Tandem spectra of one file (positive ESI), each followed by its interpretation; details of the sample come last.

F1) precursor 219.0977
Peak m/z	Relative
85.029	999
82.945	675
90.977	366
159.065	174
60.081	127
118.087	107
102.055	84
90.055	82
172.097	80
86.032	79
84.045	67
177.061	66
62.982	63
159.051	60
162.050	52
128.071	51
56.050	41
Main product ions: 159.065 C7H11O4+, 118.087 C5H12NO2+, 102.055 C4H8NO2+, 90.055 C3H8NO2+, 85.029 C4H5O2+, 60.081 C3H10N+. Likely formula C8H14N2O5 ([M+H]+, ion C8H15N2O5+). Confidence 0.92. Retention 0.3 min.

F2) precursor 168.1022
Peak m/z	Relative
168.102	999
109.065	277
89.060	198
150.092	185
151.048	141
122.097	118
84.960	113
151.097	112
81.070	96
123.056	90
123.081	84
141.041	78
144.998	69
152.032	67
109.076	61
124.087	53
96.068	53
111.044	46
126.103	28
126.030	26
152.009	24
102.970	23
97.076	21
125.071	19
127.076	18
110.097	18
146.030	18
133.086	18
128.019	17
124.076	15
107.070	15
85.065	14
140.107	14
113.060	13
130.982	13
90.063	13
Fragments: 150.092 C9H12NO+, 123.081 C8H11O+, 122.097 C8H12N+, 111.044 C6H7O2+, 109.065 C7H9O+, 81.070 C6H9+. Ion formula C9H14NO2+; adduct and structure open. Confidence 0.96. Retention 0.4 min.

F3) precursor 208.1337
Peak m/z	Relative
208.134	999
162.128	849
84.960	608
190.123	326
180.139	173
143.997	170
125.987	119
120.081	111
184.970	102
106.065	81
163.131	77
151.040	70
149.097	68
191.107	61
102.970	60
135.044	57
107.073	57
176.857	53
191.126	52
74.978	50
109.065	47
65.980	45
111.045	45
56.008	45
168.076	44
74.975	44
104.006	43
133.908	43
Assigned ions: 190.123 C12H16NO+, 180.139 C11H18NO+, 162.128 C11H16N+, 120.081 C8H10N+. Ion formula C12H18NO2+; adduct and structure open. Likely class: Pyridines and derivatives. Confidence 1.00. Retention 2.5 min.

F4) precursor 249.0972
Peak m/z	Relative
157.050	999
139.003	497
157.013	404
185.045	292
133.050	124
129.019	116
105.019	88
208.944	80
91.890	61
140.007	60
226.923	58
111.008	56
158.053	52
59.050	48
Assigned ions: 185.045 C8H9O5+, 157.050 C7H9O4+, 133.050 C5H9O4+, 129.019 C5H5O4+, 111.008 C5H3O3+, 105.019 C3H5O4+. Likely formula C10H16O7 ([M+H]+, ion C10H17O7+). Likely class: Carboxylic acids and derivatives. Confidence 0.99. Retention 2.6 min.
Structure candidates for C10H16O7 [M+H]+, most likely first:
- 30% 5-ethoxy-3-ethoxycarbonyl-3-hydroxy-5-oxopentanoic acid, CCOC(=O)CC(O)(CC(=O)O)C(=O)OCC
- 29% CCOC(=O)CC(O)(CC(=O)OCC)C(=O)O
- 5% 2-ethoxy-2-(2-ethoxy-2-oxoethyl)butanedioic acid, CCOC(=O)CC(CC(=O)O)(OCC)C(=O)O
- 36% other
